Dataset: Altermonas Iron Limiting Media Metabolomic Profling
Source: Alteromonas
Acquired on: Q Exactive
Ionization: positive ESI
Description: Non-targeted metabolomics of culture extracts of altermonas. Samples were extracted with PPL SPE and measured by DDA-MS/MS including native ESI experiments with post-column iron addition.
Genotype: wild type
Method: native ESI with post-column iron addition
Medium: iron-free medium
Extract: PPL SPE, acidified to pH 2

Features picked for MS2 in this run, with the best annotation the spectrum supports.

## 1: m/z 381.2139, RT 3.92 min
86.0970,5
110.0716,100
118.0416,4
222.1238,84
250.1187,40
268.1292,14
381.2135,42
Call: C18H29N4O5+; most likely C18H28N4O5 as [M+H]+. No structure assigned.
Fragment ions: m/z 86.0970 C5H12N+; m/z 110.0716 C5H8N3+; m/z 222.1238 C11H16N3O2+; m/z 250.1187 C12H16N3O3+; m/z 268.1292 C12H18N3O4+; m/z 381.2135 C18H29N4O5+ precursor

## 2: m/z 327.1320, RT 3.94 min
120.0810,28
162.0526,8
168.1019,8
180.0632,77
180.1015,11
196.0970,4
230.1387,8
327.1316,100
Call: C16H20N2NaO4+; most likely C16H20N2O4 as [M+Na]+. No structure assigned.
Fragment ions: m/z 120.0810 C8H10N+; m/z 162.0526 C7H9NNaO2+; m/z 168.1019 C9H14NO2+; m/z 180.0632 C7H11NNaO3+; m/z 180.1015 C10H14NO2+; m/z 196.0970 C10H14NO3+; m/z 327.1316 C16H20N2NaO4+ precursor

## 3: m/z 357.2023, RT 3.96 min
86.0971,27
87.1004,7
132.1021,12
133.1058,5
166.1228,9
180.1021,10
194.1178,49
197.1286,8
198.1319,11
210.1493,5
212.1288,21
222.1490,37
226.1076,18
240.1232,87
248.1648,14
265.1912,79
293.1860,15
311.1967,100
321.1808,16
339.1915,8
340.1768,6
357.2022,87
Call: C17H29N2O6+; most likely C17H28N2O6 as [M+H]+. No structure assigned. Class: Carboxylic acids and derivatives.
Fragment ions: m/z 86.0971 C5H12N+; m/z 132.1021 C6H14NO2+; m/z 166.1228 C10H16NO+; m/z 180.1021 C10H14NO2+; m/z 194.1178 C11H16NO2+; m/z 197.1286 C10H17N2O2+; m/z 210.1493 C12H20NO2+; m/z 212.1288 C11H18NO3+; m/z 222.1490 C13H20NO2+; m/z 226.1076 C11H16NO4+; m/z 240.1232 C12H18NO4+; m/z 248.1648 C15H22NO2+; m/z 265.1912 C15H25N2O2+ (loss of C2H4O4); m/z 293.1860 C16H25N2O3+ (loss of CH2O2 + H2O); m/z 311.1967 C16H27N2O4+ (loss of CH2O2); m/z 321.1808 C17H25N2O4+ (loss of 2 H2O); m/z 339.1915 C17H27N2O5+ (loss of H2O); m/z 340.1768 C17H26NO6+ (loss of NH3); m/z 357.2022 C17H29N2O6+ precursor

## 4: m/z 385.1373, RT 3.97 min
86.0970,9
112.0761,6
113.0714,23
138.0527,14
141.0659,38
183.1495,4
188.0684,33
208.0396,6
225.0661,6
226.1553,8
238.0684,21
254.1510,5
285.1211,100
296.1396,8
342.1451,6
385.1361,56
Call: C18H22N2NaO6+; most likely C18H22N2O6 as [M+Na]+. No structure assigned. Another ion of the same compound would help confirm this.
Fragment ions: m/z 86.0970 C5H12N+; m/z 112.0761 C6H10NO+; m/z 113.0714 C5H9N2O+; m/z 138.0527 C5H9NNaO2+; m/z 141.0659 C6H9N2O2+; m/z 183.1495 C10H19N2O+; m/z 188.0684 C9H11NNaO2+; m/z 225.0661 C13H9N2O2+; m/z 238.0684 C9H13NNaO5+; m/z 254.1510 C15H21NNaO+; m/z 285.1211 C14H18N2NaO3+; m/z 385.1361 C18H22N2NaO6+ precursor

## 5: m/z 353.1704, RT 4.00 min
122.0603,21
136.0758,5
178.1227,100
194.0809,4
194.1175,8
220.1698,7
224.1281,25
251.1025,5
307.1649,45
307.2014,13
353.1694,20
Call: C17H25N2O6+; most likely C17H24N2O6 as [M+H]+. No structure assigned. Class: Carboxylic acids and derivatives.
Fragment ions: m/z 122.0603 C7H8NO+; m/z 136.0758 C8H10NO+; m/z 178.1227 C11H16NO+; m/z 194.0809 C10H12NO3+; m/z 194.1175 C11H16NO2+; m/z 220.1698 C14H22NO+; m/z 224.1281 C12H18NO3+; m/z 251.1025 C12H15N2O4+; m/z 307.1649 C16H23N2O4+ (loss of CH2O2); m/z 353.1694 C17H25N2O6+ precursor

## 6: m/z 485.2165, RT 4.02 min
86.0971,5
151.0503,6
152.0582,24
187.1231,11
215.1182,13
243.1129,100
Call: The ion is C28H29N4O4+.
Fragment ions: m/z 86.0971 C5H12N+; m/z 151.0503 C7H7N2O2+; m/z 152.0582 C7H8N2O2+•; m/z 187.1231 C12H15N2+; m/z 215.1182 C13H15N2O+; m/z 243.1129 C14H15N2O2+

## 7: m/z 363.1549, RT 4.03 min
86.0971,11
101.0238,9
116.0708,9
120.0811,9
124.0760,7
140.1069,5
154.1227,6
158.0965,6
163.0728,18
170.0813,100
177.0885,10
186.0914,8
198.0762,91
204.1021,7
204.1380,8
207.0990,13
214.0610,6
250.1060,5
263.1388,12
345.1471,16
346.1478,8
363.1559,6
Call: C18H23N2O6+; most likely C18H22N2O6 as [M+H]+. No structure assigned. Class: Carboxylic acids and derivatives.
Possible structures for C18H22N2O6 [M+H]+ (probability): O=C(O)CCC(=O)N1CCCC1C(=O)NC(Cc1ccccc1)C(=O)O (in silico), p=0.19; none of these, p=0.81
Fragment ions: m/z 86.0971 C5H12N+; m/z 101.0238 C4H5O3+; m/z 116.0708 C5H10NO2+; m/z 120.0811 C8H10N+; m/z 124.0760 C7H10NO+; m/z 140.1069 C8H14NO+; m/z 154.1227 C9H16NO+; m/z 158.0965 C11H12N+; m/z 170.0813 C8H12NO3+; m/z 186.0914 C12H12NO+; m/z 198.0762 C9H12NO4+; m/z 204.1021 C12H14NO2+; m/z 204.1380 C13H18NO+; m/z 263.1388 C14H19N2O3+; m/z 363.1559 C18H23N2O6+ precursor

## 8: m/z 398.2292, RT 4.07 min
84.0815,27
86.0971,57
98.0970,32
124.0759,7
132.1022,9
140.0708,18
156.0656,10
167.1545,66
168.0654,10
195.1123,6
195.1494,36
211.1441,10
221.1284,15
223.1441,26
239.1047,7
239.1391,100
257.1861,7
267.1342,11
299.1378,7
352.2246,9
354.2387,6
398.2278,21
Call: C19H32N3O6+; most likely C19H31N3O6 as [M+H]+. No structure assigned. Class: Carboxylic acids and derivatives.
Fragment ions: m/z 84.0815 C5H10N+; m/z 86.0971 C5H12N+; m/z 98.0970 C6H12N+; m/z 124.0759 C7H10NO+; m/z 132.1022 C6H14NO2+; m/z 140.0708 C7H10NO2+; m/z 156.0656 C7H10NO3+; m/z 167.1545 C10H19N2+; m/z 168.0654 C8H10NO3+; m/z 195.1123 C10H15N2O2+; m/z 195.1494 C11H19N2O+; m/z 211.1441 C11H19N2O2+; m/z 221.1284 C12H17N2O2+; m/z 223.1441 C12H19N2O2+; m/z 239.1391 C12H19N2O3+; m/z 257.1861 C13H25N2O3+; m/z 267.1342 C13H19N2O4+; m/z 299.1378 C17H19N2O3+ (loss of C2H13NO3); m/z 352.2246 C18H30N3O4+ (loss of CH2O2); m/z 354.2387 C18H32N3O4+ (loss of CO2); m/z 398.2278 C19H32N3O6+ precursor

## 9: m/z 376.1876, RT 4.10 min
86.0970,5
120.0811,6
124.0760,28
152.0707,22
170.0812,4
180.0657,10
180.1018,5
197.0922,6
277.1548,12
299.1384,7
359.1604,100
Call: C19H26N3O5+; most likely C19H25N3O5 as [M+H]+. No structure assigned.
Possible structures for C19H25N3O5 [M+H]+ (probability): COC(=O)C(Cc1ccccc1)NC(=O)C1CCCN1C(=O)CCC(N)=O (in silico), p=0.12; none of these, p=0.88
Fragment ions: m/z 86.0970 C5H12N+; m/z 120.0811 C8H10N+; m/z 124.0760 C7H10NO+; m/z 152.0707 C8H10NO2+; m/z 170.0812 C8H12NO3+; m/z 180.0657 C9H10NO3+; m/z 180.1018 C10H14NO2+; m/z 197.0922 C9H13N2O3+; m/z 277.1548 C15H21N2O3+ (loss of C4H5NO2); m/z 299.1384 C17H19N2O3+ (loss of C2H7NO2); m/z 359.1604 C19H23N2O5+ (loss of NH3)

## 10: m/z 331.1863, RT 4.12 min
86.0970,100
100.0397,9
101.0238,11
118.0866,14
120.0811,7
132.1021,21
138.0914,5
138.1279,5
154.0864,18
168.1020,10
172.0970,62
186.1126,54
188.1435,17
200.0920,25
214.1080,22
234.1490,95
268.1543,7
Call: C15H27N2O6+; most likely C15H26N2O6 as [M+H]+. No structure assigned.
Possible structures for C15H26N2O6 [M+H]+ (probability): CCC(C)C(NC(=O)C(NC(=O)CCC(=O)O)C(C)C)C(=O)O (in silico), p=0.06; CC(C)CC(NC(=O)C(NC(=O)CCC(=O)O)C(C)C)C(=O)O (in silico), p=0.04; none of these, p=0.90
Fragment ions: m/z 86.0970 C5H12N+; m/z 100.0397 C4H6NO2+; m/z 101.0238 C4H5O3+; m/z 118.0866 C5H12NO2+; m/z 120.0811 C8H10N+; m/z 132.1021 C6H14NO2+; m/z 138.0914 C8H12NO+; m/z 138.1279 C9H16N+; m/z 154.0864 C8H12NO2+; m/z 168.1020 C9H14NO2+; m/z 172.0970 C8H14NO3+; m/z 186.1126 C9H16NO3+; m/z 188.1435 C13H18N+; m/z 200.0920 C9H14NO4+; m/z 214.1080 C10H16NO4+; m/z 234.1490 C14H20NO2+ (loss of CH7NO4); m/z 268.1543 C14H22NO4+ (loss of CH5NO2)

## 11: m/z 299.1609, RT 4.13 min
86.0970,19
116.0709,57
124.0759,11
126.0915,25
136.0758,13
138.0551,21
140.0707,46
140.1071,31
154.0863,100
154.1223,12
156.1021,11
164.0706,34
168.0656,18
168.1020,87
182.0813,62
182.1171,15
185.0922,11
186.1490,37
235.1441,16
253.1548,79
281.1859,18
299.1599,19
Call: C14H23N2O5+; most likely C14H22N2O5 as [M+H]+. No structure assigned.
Fragment ions: m/z 86.0970 C5H12N+; m/z 116.0709 C5H10NO2+; m/z 124.0759 C7H10NO+; m/z 126.0915 C7H12NO+; m/z 136.0758 C8H10NO+; m/z 138.0551 C7H8NO2+; m/z 140.0707 C7H10NO2+; m/z 140.1071 C8H14NO+; m/z 154.0863 C8H12NO2+; m/z 154.1223 C9H16NO+; m/z 156.1021 C8H14NO2+; m/z 164.0706 C9H10NO2+; m/z 168.0656 C8H10NO3+; m/z 168.1020 C9H14NO2+; m/z 182.0813 C9H12NO3+; m/z 182.1171 C10H16NO2+; m/z 185.0922 C8H13N2O3+; m/z 186.1490 C10H20NO2+; m/z 235.1441 C13H19N2O2+ (loss of CH2O2 + H2O); m/z 253.1548 C13H21N2O3+ (loss of CH2O2); m/z 299.1599 C14H23N2O5+ precursor

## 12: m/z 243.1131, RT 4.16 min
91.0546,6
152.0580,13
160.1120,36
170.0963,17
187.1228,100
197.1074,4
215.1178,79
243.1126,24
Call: The ion is C14H15N2O2+.
Fragment ions: m/z 91.0546 C7H7+; m/z 152.0580 C7H8N2O2+•; m/z 160.1120 C11H14N+ (loss of C3HNO2); m/z 170.0963 C12H12N+ (loss of C2H3NO2); m/z 187.1228 C12H15N2+ (loss of C2O2); m/z 197.1074 C13H13N2+ (loss of CH2O2); m/z 215.1178 C13H15N2O+ (loss of CO); m/z 243.1126 C14H15N2O2+ precursor

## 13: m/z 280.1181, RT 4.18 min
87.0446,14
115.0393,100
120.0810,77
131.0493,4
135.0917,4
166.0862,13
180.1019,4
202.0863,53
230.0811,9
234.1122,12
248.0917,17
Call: C14H18NO5+; most likely C14H17NO5 as [M+H]+. No structure assigned.
Possible structures for C14H17NO5 [M+H]+ (probability): 2-[(4-methoxy-4-oxobutanoyl)amino]-3-phenylpropanoic acid, COC(=O)CCC(=O)NC(Cc1ccccc1)C(=O)O (in silico), p=0.19; none of these, p=0.81
Fragment ions: m/z 87.0446 C4H7O2+; m/z 115.0393 C5H7O3+; m/z 120.0810 C8H10N+; m/z 131.0493 C9H7O+; m/z 166.0862 C9H12NO2+; m/z 180.1019 C10H14NO2+; m/z 202.0863 C12H12NO2+ (loss of C2H6O3); m/z 230.0811 C13H12NO3+ (loss of CH6O2); m/z 234.1122 C13H16NO3+ (loss of CH2O2); m/z 248.0917 C13H14NO4+ (loss of CH4O)

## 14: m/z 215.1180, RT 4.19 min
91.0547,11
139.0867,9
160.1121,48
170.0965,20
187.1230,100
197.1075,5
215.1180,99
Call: The ion is C13H15N2O+.
Fragment ions: m/z 91.0547 C7H7+; m/z 139.0867 C7H11N2O+ (loss of C6H4); m/z 160.1121 C11H14N+ (loss of C2HNO); m/z 170.0965 C12H12N+ (loss of CH3NO); m/z 187.1230 C12H15N2+ (loss of CO); m/z 197.1075 C13H13N2+ (loss of H2O); m/z 215.1180 C13H15N2O+ precursor

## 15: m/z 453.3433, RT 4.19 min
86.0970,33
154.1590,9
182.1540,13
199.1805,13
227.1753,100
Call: The ion is C24H45N4O4+. Class: Carboxylic acids and derivatives.
Fragment ions: m/z 86.0970 C5H12N+; m/z 154.1590 C10H20N+; m/z 182.1540 C11H20NO+; m/z 199.1805 C11H23N2O+; m/z 227.1753 C12H23N2O2+

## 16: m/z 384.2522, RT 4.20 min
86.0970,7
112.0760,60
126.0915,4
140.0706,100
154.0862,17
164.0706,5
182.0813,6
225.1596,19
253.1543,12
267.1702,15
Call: C19H34N3O5+; most likely C19H33N3O5 as [M+H]+. No structure assigned.
Fragment ions: m/z 86.0970 C5H12N+; m/z 112.0760 C6H10NO+; m/z 126.0915 C7H12NO+; m/z 140.0706 C7H10NO2+; m/z 154.0862 C8H12NO2+; m/z 164.0706 C9H10NO2+; m/z 182.0813 C9H12NO3+; m/z 225.1596 C12H21N2O2+; m/z 253.1543 C13H21N2O3+; m/z 267.1702 C14H23N2O3+

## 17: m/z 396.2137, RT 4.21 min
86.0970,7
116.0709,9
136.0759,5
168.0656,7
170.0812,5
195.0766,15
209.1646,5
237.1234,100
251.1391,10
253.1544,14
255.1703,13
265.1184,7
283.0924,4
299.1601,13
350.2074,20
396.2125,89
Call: C19H30N3O6+; most likely C19H29N3O6 as [M+H]+. No structure assigned. Class: Carboxylic acids and derivatives.
Fragment ions: m/z 86.0970 C5H12N+; m/z 116.0709 C5H10NO2+; m/z 136.0759 C8H10NO+; m/z 168.0656 C8H10NO3+; m/z 170.0812 C8H12NO3+; m/z 195.0766 C9H11N2O3+; m/z 209.1646 C12H21N2O+; m/z 237.1234 C12H17N2O3+; m/z 251.1391 C13H19N2O3+; m/z 253.1544 C13H21N2O3+; m/z 255.1703 C13H23N2O3+; m/z 265.1184 C13H17N2O4+; m/z 283.0924 C12H15N2O6+; m/z 299.1601 C14H23N2O5+ (loss of C5H7NO); m/z 350.2074 C18H28N3O4+ (loss of CH2O2); m/z 396.2125 C19H30N3O6+ precursor

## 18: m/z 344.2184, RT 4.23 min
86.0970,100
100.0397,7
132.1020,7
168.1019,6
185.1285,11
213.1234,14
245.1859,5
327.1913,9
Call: C16H30N3O5+; most likely C16H29N3O5 as [M+H]+. No structure assigned. Class: Carboxylic acids and derivatives.
Fragment ions: m/z 86.0970 C5H12N+; m/z 100.0397 C4H6NO2+; m/z 132.1020 C6H14NO2+; m/z 168.1019 C9H14NO2+; m/z 185.1285 C9H17N2O2+; m/z 213.1234 C10H17N2O3+; m/z 245.1859 C12H25N2O3+ (loss of C4H5NO2); m/z 327.1913 C16H27N2O5+ (loss of NH3)

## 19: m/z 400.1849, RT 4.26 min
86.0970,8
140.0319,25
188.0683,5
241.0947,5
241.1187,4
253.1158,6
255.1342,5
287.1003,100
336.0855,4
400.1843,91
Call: C19H27N3NaO5+; most likely C19H27N3O5 as [M+Na]+. No structure assigned.
Fragment ions: m/z 86.0970 C5H12N+; m/z 140.0319 C4H7NNaO3+; m/z 188.0683 C9H11NNaO2+; m/z 241.0947 C12H14N2NaO2+; m/z 241.1187 C11H17N2O4+; m/z 253.1158 C10H18N2NaO4+; m/z 255.1342 C12H19N2O4+; m/z 287.1003 C13H16N2NaO4+; m/z 400.1843 C19H27N3NaO5+ precursor

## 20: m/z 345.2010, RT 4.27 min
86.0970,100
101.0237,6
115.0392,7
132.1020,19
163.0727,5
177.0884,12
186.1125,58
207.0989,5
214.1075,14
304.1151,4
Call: C16H29N2O6+; most likely C16H28N2O6 as [M+H]+. No structure assigned.
Fragment ions: m/z 86.0970 C5H12N+; m/z 101.0237 C4H5O3+; m/z 115.0392 C5H7O3+; m/z 132.1020 C6H14NO2+; m/z 186.1125 C9H16NO3+; m/z 214.1075 C10H16NO4+

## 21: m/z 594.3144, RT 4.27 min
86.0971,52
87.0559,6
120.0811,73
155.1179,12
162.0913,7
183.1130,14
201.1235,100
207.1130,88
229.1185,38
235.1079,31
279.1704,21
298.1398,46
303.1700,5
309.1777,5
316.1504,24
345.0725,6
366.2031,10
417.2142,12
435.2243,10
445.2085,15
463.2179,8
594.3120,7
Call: C28H44N5O9+; most likely C28H43N5O9 as [M+H]+. No structure assigned. Class: Polypeptides.
Fragment ions: m/z 86.0971 C5H12N+; m/z 87.0559 C3H7N2O+; m/z 120.0811 C8H10N+; m/z 155.1179 C8H15N2O+; m/z 162.0913 C10H12NO+; m/z 183.1130 C9H15N2O2+; m/z 201.1235 C9H17N2O3+; m/z 207.1130 C11H15N2O2+; m/z 229.1185 C10H17N2O4+; m/z 235.1079 C12H15N2O3+; m/z 279.1704 C15H23N2O3+; m/z 298.1398 C13H20N3O5+; m/z 303.1700 C17H23N2O3+; m/z 309.1777 C11H25N4O6+; m/z 316.1504 C13H22N3O6+; m/z 366.2031 C18H28N3O5+; m/z 435.2243 C21H31N4O6+; m/z 445.2085 C22H29N4O6+; m/z 463.2179 C22H31N4O7+; m/z 594.3120 C28H44N5O9+ precursor

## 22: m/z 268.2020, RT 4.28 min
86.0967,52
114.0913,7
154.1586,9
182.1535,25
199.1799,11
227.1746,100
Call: The ion is C14H26N3O2+. Another ion of the same compound would help confirm this.
Fragment ions: m/z 86.0967 C5H12N+; m/z 114.0913 C6H12NO+; m/z 154.1586 C10H20N+; m/z 182.1535 C11H20NO+ (loss of C3H6N2O); m/z 199.1799 C11H23N2O+ (loss of C3H3NO); m/z 227.1746 C12H23N2O2+ (loss of C2H3N)

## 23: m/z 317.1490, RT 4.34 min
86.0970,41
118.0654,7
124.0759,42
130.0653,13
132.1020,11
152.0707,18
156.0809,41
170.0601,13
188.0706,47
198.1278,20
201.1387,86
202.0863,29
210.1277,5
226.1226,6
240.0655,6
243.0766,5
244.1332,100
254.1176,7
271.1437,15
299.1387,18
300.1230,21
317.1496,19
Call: C17H21N2O4+; most likely C17H20N2O4 as [M+H]+. No structure assigned.
Fragment ions: m/z 86.0970 C5H12N+; m/z 118.0654 C8H8N+; m/z 124.0759 C7H10NO+; m/z 130.0653 C9H8N+; m/z 132.1020 C6H14NO2+; m/z 152.0707 C8H10NO2+; m/z 156.0809 C11H10N+; m/z 170.0601 C11H8NO+; m/z 188.0706 C11H10NO2+; m/z 198.1278 C14H16N+; m/z 201.1387 C13H17N2+; m/z 202.0863 C12H12NO2+; m/z 210.1277 C15H16N+; m/z 226.1226 C15H16NO+ (loss of C2H5NO3); m/z 240.0655 C14H10NO3+ (loss of C3H11NO); m/z 243.0766 C13H11N2O3+ (loss of C4H10O); m/z 244.1332 C15H18NO2+ (loss of C2H3NO2); m/z 254.1176 C16H16NO2+ (loss of CH5NO2); m/z 271.1437 C16H19N2O2+ (loss of CH2O2); m/z 299.1387 C17H19N2O3+ (loss of H2O); m/z 300.1230 C17H18NO4+ (loss of NH3); m/z 317.1496 C17H21N2O4+ precursor

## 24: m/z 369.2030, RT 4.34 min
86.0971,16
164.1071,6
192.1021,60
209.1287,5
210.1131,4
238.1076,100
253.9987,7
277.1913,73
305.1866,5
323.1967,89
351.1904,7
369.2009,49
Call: C18H29N2O6+; most likely C18H28N2O6 as [M+H]+. No structure assigned. Class: Carboxylic acids and derivatives.
Fragment ions: m/z 86.0971 C5H12N+; m/z 164.1071 C10H14NO+; m/z 192.1021 C11H14NO2+; m/z 209.1287 C11H17N2O2+; m/z 210.1131 C11H16NO3+; m/z 238.1076 C12H16NO4+; m/z 277.1913 C16H25N2O2+ (loss of C2H4O4); m/z 305.1866 C17H25N2O3+ (loss of CH2O2 + H2O); m/z 323.1967 C17H27N2O4+ (loss of CH2O2); m/z 351.1904 C18H27N2O5+ (loss of H2O); m/z 369.2009 C18H29N2O6+ precursor

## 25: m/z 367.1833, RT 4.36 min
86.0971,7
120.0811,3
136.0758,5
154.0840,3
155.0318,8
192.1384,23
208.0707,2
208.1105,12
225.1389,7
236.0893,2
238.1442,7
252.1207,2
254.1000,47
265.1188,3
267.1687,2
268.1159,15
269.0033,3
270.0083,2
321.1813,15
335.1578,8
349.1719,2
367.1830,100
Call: C16H28N2NaO6+; most likely C16H28N2O6 as [M+Na]+. No structure assigned. Class: Carboxylic acids and derivatives.
Fragment ions: m/z 86.0971 C5H12N+; m/z 120.0811 C8H10N+; m/z 136.0758 C8H10NO+; m/z 154.0840 C6H13NNaO2+; m/z 155.0318 C5H8NaO4+; m/z 192.1384 C12H18NO+; m/z 225.1389 C15H17N2+; m/z 236.0893 C10H15NNaO4+; m/z 238.1442 C13H20NO3+; m/z 252.1207 C11H19NNaO4+; m/z 254.1000 C10H17NNaO5+; m/z 265.1188 C13H17N2O4+; m/z 267.1687 C12H24N2NaO3+; m/z 268.1159 C11H19NNaO5+ (loss of C5H9NO); m/z 335.1578 C15H24N2NaO5+ (loss of CH4O); m/z 349.1719 C16H26N2NaO5+ (loss of H2O); m/z 367.1830 C16H28N2NaO6+ precursor
